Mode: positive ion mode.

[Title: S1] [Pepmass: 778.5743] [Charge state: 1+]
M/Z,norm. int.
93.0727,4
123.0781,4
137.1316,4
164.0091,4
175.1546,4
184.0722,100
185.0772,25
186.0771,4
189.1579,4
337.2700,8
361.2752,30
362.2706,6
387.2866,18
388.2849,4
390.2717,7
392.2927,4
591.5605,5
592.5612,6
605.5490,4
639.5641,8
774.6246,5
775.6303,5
Ion formula C45H81NO7P+; adduct and structure open. tR 455 s.
Fragment ions: m/z 361.2752 C26H35N+•; m/z 388.2849 C24H38NO3+; m/z 605.5490 C39H73O4+

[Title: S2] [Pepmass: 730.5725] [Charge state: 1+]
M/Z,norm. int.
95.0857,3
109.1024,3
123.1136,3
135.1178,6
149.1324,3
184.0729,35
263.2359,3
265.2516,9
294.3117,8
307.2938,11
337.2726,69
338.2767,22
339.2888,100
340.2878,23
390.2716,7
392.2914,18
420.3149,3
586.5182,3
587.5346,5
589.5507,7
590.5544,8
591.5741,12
Ion formula C41H81NO7P+; adduct and structure open. Class: Glycerophospholipids. tR 456 s.
Fragment ions: m/z 265.2516 C18H33O+; m/z 337.2726 C21H37O3+; m/z 339.2888 C21H39O3+; m/z 392.2914 C20H43NO4P+

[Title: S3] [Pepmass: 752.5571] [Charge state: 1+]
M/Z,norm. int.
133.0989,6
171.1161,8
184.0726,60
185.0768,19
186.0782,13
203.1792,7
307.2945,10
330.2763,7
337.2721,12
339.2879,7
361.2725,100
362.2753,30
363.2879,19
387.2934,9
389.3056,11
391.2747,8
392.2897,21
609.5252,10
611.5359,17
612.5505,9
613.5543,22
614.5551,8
Ion formula C43H79NO7P+; adduct and structure open. Class: Glycerophospholipids. tR 456 s.
Fragment ions: m/z 171.1161 C13H15+; m/z 203.1792 C15H23+; m/z 337.2721 C21H37O3+; m/z 339.2879 C21H39O3+; m/z 361.2725 C23H37O3+; m/z 363.2879 C23H39O3+; m/z 392.2897 C24H40O4+•; m/z 613.5543 C41H73O3+

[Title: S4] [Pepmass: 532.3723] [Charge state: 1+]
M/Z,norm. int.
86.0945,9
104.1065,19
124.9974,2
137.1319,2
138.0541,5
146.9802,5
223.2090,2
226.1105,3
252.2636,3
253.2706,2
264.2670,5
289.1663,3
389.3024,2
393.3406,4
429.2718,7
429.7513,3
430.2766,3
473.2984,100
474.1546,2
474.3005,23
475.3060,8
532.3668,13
Ion C26H56NNaO6P+, likely [M+Na]+ of C26H56NO6P; structure open. tR 458 s.
Fragment ions: m/z 104.1065 C5H14NO+; m/z 138.0541 C7H8NO2+; m/z 264.2670 C18H34N+; m/z 429.2718 C21H43NaO5P+; m/z 473.2984 C23H47NaO6P+ loss of C3H9N; m/z 532.3668 C26H56NNaO6P+ precursor
Chance of each structure for C26H56NO6P [M+Na]+: CCCCCCCCCCCCCCCCCOCC(COP(=O)([O-])OCC[N+](C)(C)C)OC, p=0.07; 1-O-Hexadecyl-2-O-ethyl-glycero-3-phosphocholine, CCCCCCCCCCCCCCCCOCC(COP(=O)([O-])OCC[N+](C)(C)C)OCC, p=0.04; something else, p=0.89

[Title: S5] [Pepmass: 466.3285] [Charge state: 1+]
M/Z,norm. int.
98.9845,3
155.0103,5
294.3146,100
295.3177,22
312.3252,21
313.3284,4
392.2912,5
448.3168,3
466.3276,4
Ion formula C23H49NO6P+; adduct and structure open. Class: Glycerophospholipids. tR 460 s.
Fragment ions: m/z 155.0103 C3H8O5P+; m/z 294.3146 C20H40N+; m/z 312.3252 C20H42NO+; m/z 392.2912 C20H43NO4P+ loss of C3H6O2; m/z 466.3276 C23H49NO6P+ precursor

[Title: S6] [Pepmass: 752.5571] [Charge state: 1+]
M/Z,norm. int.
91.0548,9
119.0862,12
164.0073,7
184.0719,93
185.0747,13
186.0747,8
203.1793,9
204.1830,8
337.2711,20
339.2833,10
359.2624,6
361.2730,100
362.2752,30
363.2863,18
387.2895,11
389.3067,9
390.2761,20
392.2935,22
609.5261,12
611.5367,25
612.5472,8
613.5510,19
Ion formula C43H79NO7P+; adduct and structure open. Class: Glycerophospholipids. tR 464 s.
Fragment ions: m/z 91.0548 C7H7+; m/z 119.0862 C9H11+; m/z 203.1793 C15H23+; m/z 361.2730 C23H37O3+; m/z 387.2895 C25H39O3+; m/z 390.2761 C20H41NO4P+; m/z 392.2935 C27H38NO+; m/z 611.5367 C41H71O3+; m/z 612.5472 C37H75NO3P+

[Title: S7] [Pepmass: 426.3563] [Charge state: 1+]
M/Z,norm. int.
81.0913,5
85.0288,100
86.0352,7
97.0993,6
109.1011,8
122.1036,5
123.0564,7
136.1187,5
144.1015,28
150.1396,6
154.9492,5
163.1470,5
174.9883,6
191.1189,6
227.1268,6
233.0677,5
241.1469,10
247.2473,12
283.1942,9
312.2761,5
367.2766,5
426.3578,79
Ion formula C25H48NO4+; adduct and structure open. tR 465 s.
Fragment ions: m/z 85.0288 C4H5O2+; m/z 109.1011 C8H13+; m/z 144.1015 C7H14NO2+; m/z 163.1470 C12H19+; m/z 227.1268 C12H19O4+; m/z 426.3578 C25H48NO4+ precursor

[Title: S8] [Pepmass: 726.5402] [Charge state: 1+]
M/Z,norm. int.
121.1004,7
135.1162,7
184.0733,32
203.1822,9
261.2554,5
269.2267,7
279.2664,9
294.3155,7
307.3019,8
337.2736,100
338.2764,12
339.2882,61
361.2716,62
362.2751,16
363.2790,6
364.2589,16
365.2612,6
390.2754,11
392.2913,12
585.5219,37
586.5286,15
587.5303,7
Ion formula C41H77NO7P+; adduct and structure open. Class: Glycerophospholipids. tR 474 s.
Fragment ions: m/z 121.1004 C9H13+; m/z 135.1162 C10H15+; m/z 294.3155 C20H40N+; m/z 337.2736 C21H37O3+; m/z 339.2882 C21H39O3+; m/z 361.2716 C23H37O3+; m/z 364.2589 C18H39NO4P+; m/z 390.2754 C20H41NO4P+; m/z 392.2913 C20H43NO4P+; m/z 585.5219 C39H69O3+; m/z 586.5286 C39H70O3+•

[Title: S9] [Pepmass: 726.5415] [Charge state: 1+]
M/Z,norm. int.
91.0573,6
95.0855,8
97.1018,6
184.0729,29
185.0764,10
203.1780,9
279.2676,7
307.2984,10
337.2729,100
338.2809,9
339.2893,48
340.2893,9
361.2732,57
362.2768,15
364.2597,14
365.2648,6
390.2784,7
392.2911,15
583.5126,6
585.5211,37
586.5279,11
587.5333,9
Ion formula C41H77NO7P+; adduct and structure open. Class: Glycerophospholipids. tR 477 s.
Fragment ions: m/z 95.0855 C7H11+; m/z 97.1018 C7H13+; m/z 203.1780 C15H23+; m/z 279.2676 C19H35O+; m/z 307.2984 C21H39O+; m/z 337.2729 C21H37O3+; m/z 338.2809 C17H41NO3P+; m/z 339.2893 C21H39O3+; m/z 361.2732 C23H37O3+; m/z 364.2597 C18H39NO4P+; m/z 390.2784 C27H36NO+; m/z 392.2911 C20H43NO4P+; m/z 585.5211 C39H69O3+

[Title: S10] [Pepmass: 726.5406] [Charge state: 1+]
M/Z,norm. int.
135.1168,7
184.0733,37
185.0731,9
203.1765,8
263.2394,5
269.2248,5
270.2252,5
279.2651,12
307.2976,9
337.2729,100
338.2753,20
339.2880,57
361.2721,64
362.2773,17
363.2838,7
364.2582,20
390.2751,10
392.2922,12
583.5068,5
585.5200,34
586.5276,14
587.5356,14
Ion formula C41H77NO7P+; adduct and structure open. tR 478 s.
Fragment ions: m/z 135.1168 C10H15+; m/z 269.2248 C20H29+; m/z 337.2729 C21H37O3+; m/z 339.2880 C21H39O3+; m/z 361.2721 C23H37O3+; m/z 390.2751 C20H41NO4P+; m/z 392.2922 C20H43NO4P+; m/z 583.5068 C39H67O3+

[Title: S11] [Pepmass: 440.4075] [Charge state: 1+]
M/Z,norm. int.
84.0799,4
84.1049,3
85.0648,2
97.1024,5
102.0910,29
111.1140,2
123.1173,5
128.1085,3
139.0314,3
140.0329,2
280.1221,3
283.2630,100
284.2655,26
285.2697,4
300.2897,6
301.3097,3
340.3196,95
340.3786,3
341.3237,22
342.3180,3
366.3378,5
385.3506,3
Ion C27H54NO3+, likely [M+H]+ of C27H53NO3; structure open. tR 479 s.
Fragment ions: m/z 102.0910 C5H12NO+; m/z 123.1173 C9H15+; m/z 283.2630 C18H35O2+; m/z 300.2897 C18H38NO2+; m/z 340.3196 C21H42NO2+
Chance of each structure for C27H53NO3 [M+H]+: CCCCCCCCCCCCCCCC(=O)OCCN1C(C)(C)CC(O)CC1(C)C (in silico), p=0.21; something else, p=0.79

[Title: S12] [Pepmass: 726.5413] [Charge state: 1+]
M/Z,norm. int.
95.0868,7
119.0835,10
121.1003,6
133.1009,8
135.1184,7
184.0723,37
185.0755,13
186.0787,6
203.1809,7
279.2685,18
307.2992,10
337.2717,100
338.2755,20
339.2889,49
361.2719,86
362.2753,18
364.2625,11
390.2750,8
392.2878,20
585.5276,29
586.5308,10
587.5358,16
Ion formula C41H77NO7P+; adduct and structure open. tR 481 s.
Fragment ions: m/z 121.1003 C9H13+; m/z 133.1009 C10H13+; m/z 307.2992 C21H39O+; m/z 337.2717 C21H37O3+; m/z 339.2889 C21H39O3+; m/z 361.2719 C23H37O3+; m/z 364.2625 C25H34NO+; m/z 390.2750 C20H41NO4P+

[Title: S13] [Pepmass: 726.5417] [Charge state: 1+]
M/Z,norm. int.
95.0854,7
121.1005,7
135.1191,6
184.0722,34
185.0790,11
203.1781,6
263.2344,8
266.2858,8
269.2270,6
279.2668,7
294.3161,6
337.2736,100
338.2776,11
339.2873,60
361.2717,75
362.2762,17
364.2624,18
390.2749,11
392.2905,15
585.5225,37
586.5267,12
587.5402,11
Ion formula C41H77NO7P+; adduct and structure open. Class: Glycerophospholipids. tR 482 s.
Fragment ions: m/z 95.0854 C7H11+; m/z 121.1005 C9H13+; m/z 203.1781 C15H23+; m/z 279.2668 C19H35O+; m/z 337.2736 C21H37O3+; m/z 361.2717 C23H37O3+; m/z 364.2624 C25H34NO+; m/z 390.2749 C20H41NO4P+; m/z 392.2905 C20H43NO4P+; m/z 585.5225 C39H69O3+; m/z 587.5402 C39H71O3+

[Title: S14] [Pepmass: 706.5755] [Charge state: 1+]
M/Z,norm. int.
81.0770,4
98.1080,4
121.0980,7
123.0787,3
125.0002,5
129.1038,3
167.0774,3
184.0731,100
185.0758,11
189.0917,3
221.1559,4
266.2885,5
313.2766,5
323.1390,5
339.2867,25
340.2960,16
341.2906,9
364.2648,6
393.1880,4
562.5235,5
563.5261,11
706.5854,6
ether phosphatidylcholine; PC O-31:0; C39H80NO7P; [M+H]+. Sum composition; the individual chains are not resolved. tR 483 s.
Fragment ions: m/z 125.0002 C2H6O4P+

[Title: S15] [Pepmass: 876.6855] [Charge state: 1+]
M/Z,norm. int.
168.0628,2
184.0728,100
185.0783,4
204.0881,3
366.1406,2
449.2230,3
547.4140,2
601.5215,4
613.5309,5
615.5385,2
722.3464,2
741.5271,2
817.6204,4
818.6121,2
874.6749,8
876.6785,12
[M+H]+ of PC O-44:6, C52H94NO7P (rule-based lipid annotation). Sum composition; the individual chains are not resolved. tR 486 s.
Fragment ions: m/z 613.5309 C37H74O4P+

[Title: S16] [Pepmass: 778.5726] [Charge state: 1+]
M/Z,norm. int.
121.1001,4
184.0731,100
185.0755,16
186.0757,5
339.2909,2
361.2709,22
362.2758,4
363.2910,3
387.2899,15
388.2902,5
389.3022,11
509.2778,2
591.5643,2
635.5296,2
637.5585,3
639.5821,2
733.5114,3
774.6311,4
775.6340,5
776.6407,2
Ion formula C45H81NO7P+; adduct and structure open. Class: Glycerophospholipids. tR 492 s.
Fragment ions: m/z 121.1001 C9H13+

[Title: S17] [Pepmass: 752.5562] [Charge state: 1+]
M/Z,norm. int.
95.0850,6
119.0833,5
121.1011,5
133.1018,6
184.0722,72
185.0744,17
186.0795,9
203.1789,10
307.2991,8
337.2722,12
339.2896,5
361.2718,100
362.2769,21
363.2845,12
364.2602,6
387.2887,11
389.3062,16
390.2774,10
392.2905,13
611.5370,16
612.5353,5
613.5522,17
Ion formula C43H79NO7P+; adduct and structure open. Class: Glycerophospholipids. tR 493 s.
Fragment ions: m/z 95.0850 C7H11+; m/z 121.1011 C9H13+; m/z 203.1789 C15H23+; m/z 307.2991 C21H39O+; m/z 337.2722 C21H37O3+; m/z 339.2896 C21H39O3+; m/z 361.2718 C23H37O3+; m/z 364.2602 C18H39NO4P+; m/z 387.2887 C25H39O3+; m/z 389.3062 C28H39N+•; m/z 390.2774 C27H36NO+; m/z 392.2905 C20H43NO4P+; m/z 611.5370 C41H71O3+; m/z 612.5353 C40H70NO3+; m/z 613.5522 C41H73O3+

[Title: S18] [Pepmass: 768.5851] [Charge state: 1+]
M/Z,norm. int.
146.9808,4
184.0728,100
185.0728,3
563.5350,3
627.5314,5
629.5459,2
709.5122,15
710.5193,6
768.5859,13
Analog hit: PC 36:1 | [M+Na]+ | delta -42.0106 | -C2H2O. So [M+Na]+ of C42H84NO7P. The formula is firmer than the structure. tR 494 s.
Fragment ions: m/z 146.9808 C2H5NaO4P+; m/z 563.5350 C35H72NaO3+; m/z 709.5122 C39H75NaO7P+ loss of C3H9N; m/z 768.5859 C42H84NNaO7P+ precursor

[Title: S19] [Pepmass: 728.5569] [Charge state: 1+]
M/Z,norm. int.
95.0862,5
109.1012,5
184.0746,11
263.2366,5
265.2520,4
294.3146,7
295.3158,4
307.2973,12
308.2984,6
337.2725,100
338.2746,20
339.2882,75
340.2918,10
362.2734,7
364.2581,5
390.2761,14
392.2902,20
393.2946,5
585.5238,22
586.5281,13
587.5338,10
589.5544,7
Ion formula C41H79NO7P+; adduct and structure open. tR 495 s.
Fragment ions: m/z 95.0862 C7H11+; m/z 109.1012 C8H13+; m/z 263.2366 C18H31O+; m/z 265.2520 C18H33O+; m/z 294.3146 C20H40N+; m/z 337.2725 C21H37O3+; m/z 339.2882 C21H39O3+; m/z 390.2761 C20H41NO4P+; m/z 392.2902 C20H43NO4P+; m/z 585.5238 C39H69O3+; m/z 589.5544 C39H73O3+

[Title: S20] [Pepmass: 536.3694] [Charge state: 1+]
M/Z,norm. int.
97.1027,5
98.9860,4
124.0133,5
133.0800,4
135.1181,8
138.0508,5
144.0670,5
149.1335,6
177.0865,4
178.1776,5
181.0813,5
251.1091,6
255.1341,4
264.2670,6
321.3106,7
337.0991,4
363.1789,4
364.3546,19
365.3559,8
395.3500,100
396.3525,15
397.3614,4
Fragments are those of a lysophosphatidylethanolamine. Mass fits LPE 22:1, C27H54NO7P, as [M+H]+. tR 497 s.
Fragment ions: m/z 255.1341 C10H24O5P+; m/z 264.2670 C18H34N+; m/z 395.3500 C25H47O3+

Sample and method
Organism: Homo sapiens
MS platform: maXis
Study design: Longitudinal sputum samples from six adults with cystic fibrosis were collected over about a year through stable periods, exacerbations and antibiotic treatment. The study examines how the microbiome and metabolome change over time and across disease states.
Sample: clinical group: cystic fibrosis; material: sputum; method: Bruker maXis Impact II, C18 reversed-phase LC-MS/MS; extract: ethyl acetate and methanol
Title: Longitudinal CF Sputum Samples
MassIVE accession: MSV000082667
